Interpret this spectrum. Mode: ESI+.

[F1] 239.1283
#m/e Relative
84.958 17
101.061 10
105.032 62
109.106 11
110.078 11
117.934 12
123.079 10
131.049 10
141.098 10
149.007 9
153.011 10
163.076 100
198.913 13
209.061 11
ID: Likely formula C13H18O4 ([M+H]+, ion C13H19O4+). Confidence 0.90. Eluted at 0.7 min.
Peak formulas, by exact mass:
105.032 C7H5O+
131.049 C9H7O+
163.076 C10H11O2+ loss of C3H8O2

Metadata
Instrument: maXis
Run type: blank
Project: CMI - UVA Fecal Metabolomics 10.11.2018
Tags: CMI, GNPS, Fecal, Metabolomics
